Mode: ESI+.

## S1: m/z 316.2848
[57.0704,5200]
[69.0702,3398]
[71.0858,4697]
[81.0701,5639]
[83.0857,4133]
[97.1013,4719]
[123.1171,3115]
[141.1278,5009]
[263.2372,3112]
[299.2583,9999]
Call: The ion is C18H38NO3+. Class: Fatty Acyls. Estimated probability 1.00. RT = 366 s

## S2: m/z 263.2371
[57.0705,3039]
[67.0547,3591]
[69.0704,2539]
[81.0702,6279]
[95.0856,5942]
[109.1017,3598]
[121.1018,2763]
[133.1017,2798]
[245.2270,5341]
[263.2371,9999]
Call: Level 2: 2,4,6-Tri-tert-butylphenol | C18H30O | [M+H]+ | CC(C)(C)c1cc(C(C)(C)C)c(O)c(C(C)(C)C)c1 A positional isomer or stereoisomer could give the same spectrum. Class: Benzenoids / Benzene and substituted derivatives. Possibly an in-source product of S1. RT = 367 s

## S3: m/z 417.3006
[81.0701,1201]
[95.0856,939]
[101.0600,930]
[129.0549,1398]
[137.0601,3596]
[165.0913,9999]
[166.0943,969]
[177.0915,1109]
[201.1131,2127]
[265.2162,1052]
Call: The ion is C26H41O4+. Class: Prenol lipids. Estimated probability 0.94. RT = 369 s

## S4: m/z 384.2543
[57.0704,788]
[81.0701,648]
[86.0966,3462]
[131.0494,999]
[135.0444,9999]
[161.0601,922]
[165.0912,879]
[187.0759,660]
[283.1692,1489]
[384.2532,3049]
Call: Tentative: guineensine (C24H33NO3, [M+H]+), CC(C)CNC(=O)C=CC=CCCCCCCC=Cc1ccc2c(c1)OCO2, or a close isomer. The spectrum does not place double bonds or branches. (Organoheterocyclic compounds > Benzodioxoles). RT = 370 s

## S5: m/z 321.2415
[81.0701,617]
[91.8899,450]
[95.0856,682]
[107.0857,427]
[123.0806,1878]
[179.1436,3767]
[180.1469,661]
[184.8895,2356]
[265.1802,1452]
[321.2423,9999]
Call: The ion is C20H33O3+. Estimated probability 1.00. RT = 374 s

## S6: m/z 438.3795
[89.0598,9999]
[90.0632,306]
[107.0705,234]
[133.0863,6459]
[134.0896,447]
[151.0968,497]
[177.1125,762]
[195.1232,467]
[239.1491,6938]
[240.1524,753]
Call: C23H52NO6+; most likely C23H48O6 as [M+NH4]+. No structure assigned. Class: Organooxygen compounds. Estimated probability 0.94. RT = 376 s.
Candidates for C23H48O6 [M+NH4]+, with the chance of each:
- 2-[2-[2-[2-(2-tridecoxyethoxy)ethoxy]ethoxy]ethoxy]ethanol, CCCCCCCCCCCCCOCCOCCOCCOCCOCCO 0.22
- CCCCCCCCCCCC(C)OCCOCCOCCOCCOCCO (in silico) 0.05
- other 0.73

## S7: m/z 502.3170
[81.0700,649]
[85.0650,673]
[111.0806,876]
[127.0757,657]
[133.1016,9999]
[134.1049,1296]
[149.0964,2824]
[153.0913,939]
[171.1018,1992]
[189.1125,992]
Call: C29H40O6, [M+NH4]+: c1cc(CCC)ccc1C1OC(C(O)CO)C2OC(c3ccc(CCC)cc3)OC(CCC)C2O1 or an isomer (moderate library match). Class: Benzene and substituted derivatives. RT = 376 s

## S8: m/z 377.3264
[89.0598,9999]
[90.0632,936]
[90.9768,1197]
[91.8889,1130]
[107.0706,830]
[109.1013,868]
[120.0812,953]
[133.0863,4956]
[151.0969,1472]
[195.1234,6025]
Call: C21H45O5+; most likely C21H44O5 as [M+H]+. No structure assigned. Class: Organooxygen compounds. Estimated probability 0.96. RT = 379 s.
Candidates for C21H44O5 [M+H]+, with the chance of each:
- 2-[2-[2-(2-tridecoxyethoxy)ethoxy]ethoxy]ethanol, CCCCCCCCCCCCCOCCOCCOCCOCCO 0.46
- 2-[2-[2-[2-(11-methyldodecoxy)ethoxy]ethoxy]ethoxy]ethanol, CC(C)CCCCCCCCCCOCCOCCOCCOCCO 0.03
- other 0.51

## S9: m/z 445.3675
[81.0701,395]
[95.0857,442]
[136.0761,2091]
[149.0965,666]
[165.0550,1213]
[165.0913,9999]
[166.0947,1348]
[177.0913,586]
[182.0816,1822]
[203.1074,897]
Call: The ion is C29H49O3+. Class: Prenol lipids. Estimated probability 0.95. RT = 381 s

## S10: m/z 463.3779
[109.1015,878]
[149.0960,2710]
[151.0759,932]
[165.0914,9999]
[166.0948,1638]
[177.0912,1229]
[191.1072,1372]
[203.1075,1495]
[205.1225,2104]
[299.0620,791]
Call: C29H51O4+; most likely C29H50O4 as [M+H]+. No structure assigned. Class: Prenol lipids. Estimated probability 0.90. RT = 384 s.
Candidates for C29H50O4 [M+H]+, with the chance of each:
- Cc1c(C)c2c(c(C)c1O)CCC(C)(CCCC(C)CCCC(C)(O)CCCC(C)(C)O)O2 0.30
- Cc1c(C)c2c(c(C)c1O)CCC(C)(CCCC(C)CC(O)CC(C)CCCC(C)(C)O)O2 0.06
- CC1=C(C)C(=O)C(CCC(C)(O)CCCC(C)CCCC(C)CCCC(C)CO)=C(C)C1=O 0.06
- other 0.58

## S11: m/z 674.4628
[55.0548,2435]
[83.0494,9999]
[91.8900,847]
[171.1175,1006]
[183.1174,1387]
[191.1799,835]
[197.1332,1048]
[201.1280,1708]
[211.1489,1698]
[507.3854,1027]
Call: C39H64NO8+; most likely C39H60O8 as [M+NH4]+. No structure assigned. Estimated probability 0.97. RT = 385 s.
Candidates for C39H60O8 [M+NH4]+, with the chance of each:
- CC=CC(=O)OCC12C(O)CC3(C)C(=CCC4C5(C)CCC(O)C(C)(COC(=O)C(C)=CC)C5CCC43C)C1CC(C)(C)C(O)C2O 0.06
- CC=C(C)C(=O)OC1C(O)C(C)(C)CC2C3=CCC4C5(C)CCC(O)C(C)(C)C5CCC4(C)C3(C)CC(OC(C)=O)C21COC(C)=O 0.05
- CC=C(C)C(=O)OC1C(OC(C)=O)C2(CO)C(OC(C)=O)CC3(C)C(=CCC4C5(C)CCC(O)C(C)(C)C5CCC43C)C2CC1(C)C (in silico) 0.05
- CC=C(C)C(=O)OC1C(OC(=O)C(C)=CC)C2(CO)C(CC1(C)C)C1=CCC3C4(C)CCC(O)C(C)C4CCC3(C)C1(C)C(O)C2O 0.03
- other 0.81

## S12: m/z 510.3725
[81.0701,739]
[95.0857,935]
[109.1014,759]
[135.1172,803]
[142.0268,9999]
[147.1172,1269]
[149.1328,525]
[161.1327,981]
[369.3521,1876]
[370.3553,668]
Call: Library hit: CC(C)CCCC(C)C1CCC2C3CC=C4CC(OP(=O)(O)OCCN)CCC4(C)C3CCC12C; C29H52NO4P; [M+H]+. RT = 387 s

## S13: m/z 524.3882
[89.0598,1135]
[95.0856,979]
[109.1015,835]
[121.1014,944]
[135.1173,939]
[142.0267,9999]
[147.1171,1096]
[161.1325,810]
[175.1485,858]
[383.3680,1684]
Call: Level 3: related to the [M+H]+ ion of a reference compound, CCC(CCC(C)C1CCC2C3CC=C4CC(OP(=O)(O)OCCN)CCC4(C)C3CCC12C)C(C)C, with -CH2 (-14.0157 Da). Likely C30H54NO4P, observed as [M+H]+. Treat the relationship as a lead only. RT = 397 s

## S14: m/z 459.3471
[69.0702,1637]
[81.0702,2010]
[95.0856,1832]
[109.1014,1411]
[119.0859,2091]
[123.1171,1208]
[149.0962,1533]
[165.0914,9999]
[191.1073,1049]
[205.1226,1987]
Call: The ion is C29H47O4+. Class: Prenol lipids. Estimated probability 1.00. RT = 398 s.
Candidates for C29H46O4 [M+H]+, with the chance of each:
- CC(=CCCC(C)CCCC(C)CCCC1(C)CCc2c(C)c(O)c(C)c(C)c2O1)C(=O)O (in silico) 0.09
- Cc1c(C)c2c(c(C=O)c1O)CCC(C)(C(=O)CCC(C)CCCC(C)CCCC(C)C)O2 0.06
- other 0.85

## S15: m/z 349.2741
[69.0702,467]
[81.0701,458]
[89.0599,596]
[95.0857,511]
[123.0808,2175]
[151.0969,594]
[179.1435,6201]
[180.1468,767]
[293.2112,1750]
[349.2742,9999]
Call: The ion is C22H37O3+. Estimated probability 0.99. RT = 401 s

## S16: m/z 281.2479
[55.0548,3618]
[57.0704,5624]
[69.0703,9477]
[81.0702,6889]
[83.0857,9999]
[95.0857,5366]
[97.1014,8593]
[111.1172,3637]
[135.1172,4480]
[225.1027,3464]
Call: The ion is C18H33O2+. Class: Fatty Acyls. Estimated probability 1.00. RT = 401 s

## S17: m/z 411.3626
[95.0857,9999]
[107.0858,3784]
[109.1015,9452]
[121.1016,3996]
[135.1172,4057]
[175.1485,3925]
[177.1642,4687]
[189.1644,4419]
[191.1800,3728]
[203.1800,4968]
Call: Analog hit: Beta-Boswellic acid | CC1CCC2(C)CCC3(C)C(=CCC4C5(C)CCC(O)C(C)(C(=O)O)C5CCC43C)C2C1C | [M+H-H2O]+ | delta -27.9949 | -CO. That gives C29H47O+. The scaffold is a hypothesis. RT = 403 s

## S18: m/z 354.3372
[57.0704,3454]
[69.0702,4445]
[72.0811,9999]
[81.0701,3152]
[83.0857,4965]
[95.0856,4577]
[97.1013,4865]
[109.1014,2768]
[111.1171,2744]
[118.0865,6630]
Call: Ion formula probably C22H44NO2+. Estimated probability 0.89. RT = 404 s

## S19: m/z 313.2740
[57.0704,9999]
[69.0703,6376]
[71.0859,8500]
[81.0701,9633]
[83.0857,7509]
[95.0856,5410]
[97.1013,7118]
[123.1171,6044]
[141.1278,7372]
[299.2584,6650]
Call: The ion is C19H37O3+. Class: Fatty Acyls. Estimated probability 1.00. RT = 409 s

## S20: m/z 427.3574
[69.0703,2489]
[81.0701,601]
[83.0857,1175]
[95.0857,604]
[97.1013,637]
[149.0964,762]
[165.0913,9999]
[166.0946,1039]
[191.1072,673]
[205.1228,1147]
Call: The ion is C29H47O2+. Class: Prenol lipids. Estimated probability 0.99. RT = 410 s

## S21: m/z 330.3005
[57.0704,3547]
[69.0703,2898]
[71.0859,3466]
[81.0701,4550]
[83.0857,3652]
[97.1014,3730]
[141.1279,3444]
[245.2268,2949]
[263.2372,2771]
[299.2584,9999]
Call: The ion is C19H40NO3+. Estimated probability 1.00. RT = 410 s

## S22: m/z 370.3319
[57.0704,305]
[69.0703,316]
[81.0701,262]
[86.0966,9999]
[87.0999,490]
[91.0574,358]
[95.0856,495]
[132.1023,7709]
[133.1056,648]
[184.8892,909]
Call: C22H44NO3+; most likely C22H43NO3 as [M+H]+. No structure assigned. Class: Carboxylic acids and derivatives. Estimated probability 0.98. RT = 413 s.
Candidates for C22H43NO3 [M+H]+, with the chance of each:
- Leu-C16:0, CCCCCCCCCCCCCCCC(=O)NC(CC(C)C)C(=O)O 0.30
- N-Palmitoyl isoleucine, CCCCCCCCCCCCCCCC(=O)NC(C(=O)O)C(C)CC 0.09
- other 0.61

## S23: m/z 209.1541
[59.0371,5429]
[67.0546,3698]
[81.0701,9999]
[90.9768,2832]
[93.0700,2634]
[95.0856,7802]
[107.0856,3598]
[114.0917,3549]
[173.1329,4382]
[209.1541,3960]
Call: The ion is C13H21O2+. Estimated probability 1.00. RT = 414 s

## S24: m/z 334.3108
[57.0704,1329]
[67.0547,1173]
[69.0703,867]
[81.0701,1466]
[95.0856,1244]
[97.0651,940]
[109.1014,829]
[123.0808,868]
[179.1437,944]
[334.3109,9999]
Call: The ion is C22H40NO+. Estimated probability 1.00. RT = 422 s

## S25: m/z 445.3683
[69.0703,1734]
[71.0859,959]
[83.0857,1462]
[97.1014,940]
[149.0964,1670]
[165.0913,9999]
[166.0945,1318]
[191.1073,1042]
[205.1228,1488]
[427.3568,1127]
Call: C29H49O3+; most likely C29H48O3 as [M+H]+. No structure assigned. Class: Prenol lipids. Estimated probability 0.84. RT = 422 s.
Candidates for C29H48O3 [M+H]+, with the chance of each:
- Cc1c(C)c2c(c(C)c1O)CC(=O)C(C)(CCCC(C)CCCC(C)CCCC(C)C)O2 0.17
- Cc1c(C)c2c(c(C)c1O)CCC(C)(CCCC(C)CCCC(C)CCCC1(C)CO1)O2 (in silico) 0.06
- other 0.77

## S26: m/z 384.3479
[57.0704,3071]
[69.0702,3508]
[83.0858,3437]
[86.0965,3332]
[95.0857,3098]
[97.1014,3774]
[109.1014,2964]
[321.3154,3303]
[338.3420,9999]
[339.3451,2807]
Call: C23H46NO3+; most likely C23H45NO3 as [M+H]+. No structure assigned. Estimated probability 0.95. RT = 423 s

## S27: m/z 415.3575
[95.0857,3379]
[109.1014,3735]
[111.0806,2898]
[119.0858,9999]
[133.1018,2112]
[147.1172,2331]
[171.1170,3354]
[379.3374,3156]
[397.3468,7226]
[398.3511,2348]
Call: The ion is C28H47O2+. Estimated probability 1.00. RT = 441 s

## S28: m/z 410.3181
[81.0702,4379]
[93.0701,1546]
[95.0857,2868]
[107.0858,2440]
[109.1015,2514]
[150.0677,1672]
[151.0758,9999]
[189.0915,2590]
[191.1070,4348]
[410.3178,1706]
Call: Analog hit: delta-Tocotrienol | CC(C)=CCCC(C)=CCCC(C)=CCCC1(C)CCc2cc(O)cc(C)c2O1 | [M]+ | delta +14.0157 | +CH2. That gives C28H42O2+. Suggests one more CH2 (methylated form or homolog). Treat the relationship as a lead only. RT = 455 s

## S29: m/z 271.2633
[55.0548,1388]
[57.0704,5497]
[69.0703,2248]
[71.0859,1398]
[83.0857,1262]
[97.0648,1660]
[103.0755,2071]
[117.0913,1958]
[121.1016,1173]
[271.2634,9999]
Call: C17H35O2+; most likely C17H34O2 as [M+H]+. No structure assigned. Class: Fatty Acyls. Estimated probability 0.93. RT = 458 s.
Candidates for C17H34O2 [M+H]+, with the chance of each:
- Methyl hexadecanoate, CCCCCCCCCCCCCCCC(=O)OC 0.36
- other 0.64

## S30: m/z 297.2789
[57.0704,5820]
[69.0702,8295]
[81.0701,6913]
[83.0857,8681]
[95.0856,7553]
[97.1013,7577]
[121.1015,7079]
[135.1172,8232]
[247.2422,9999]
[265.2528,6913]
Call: The ion is C19H37O2+. Class: Fatty Acyls. Estimated probability 1.00. RT = 459 s

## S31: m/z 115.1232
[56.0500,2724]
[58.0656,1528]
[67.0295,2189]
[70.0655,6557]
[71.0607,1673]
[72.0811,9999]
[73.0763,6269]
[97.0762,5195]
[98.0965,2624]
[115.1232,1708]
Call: C6H15N2+; most likely C6H14N2 as [M+H]+. No structure assigned. Estimated probability 0.95. RT = 461 s

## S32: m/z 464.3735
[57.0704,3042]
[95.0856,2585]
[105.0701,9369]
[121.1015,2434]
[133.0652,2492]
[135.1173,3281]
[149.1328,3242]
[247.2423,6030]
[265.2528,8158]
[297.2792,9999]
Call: The ion is C28H50NO4+. Class: Fatty Acyls. Estimated probability 1.00. RT = 462 s

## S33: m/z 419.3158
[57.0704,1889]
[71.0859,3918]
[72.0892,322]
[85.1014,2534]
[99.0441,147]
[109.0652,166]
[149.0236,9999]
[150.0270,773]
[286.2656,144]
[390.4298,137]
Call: Ion C26H43O4+; neutral C26H42O4, RDBE 6; structure open. RT = 468 s

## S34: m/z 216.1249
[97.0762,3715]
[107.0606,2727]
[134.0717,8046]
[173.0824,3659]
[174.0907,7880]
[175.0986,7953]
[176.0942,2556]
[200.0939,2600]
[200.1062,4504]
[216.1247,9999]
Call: Ion formula probably C11H14N5+. Another ion of the same compound would help confirm this. Estimated probability 0.76. RT = 486 s

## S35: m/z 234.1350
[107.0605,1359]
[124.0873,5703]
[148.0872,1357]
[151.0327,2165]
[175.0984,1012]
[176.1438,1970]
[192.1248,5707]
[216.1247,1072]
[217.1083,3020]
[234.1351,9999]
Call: The ion is C11H16N5O+. Estimated probability 0.99. RT = 494 s

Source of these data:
Organism: Homo sapiens
Instrument: Q Exactive
Preparation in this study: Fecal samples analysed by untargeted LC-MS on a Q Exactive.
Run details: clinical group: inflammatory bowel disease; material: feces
Dataset: IBD Stool Samples Metabolomics
Repository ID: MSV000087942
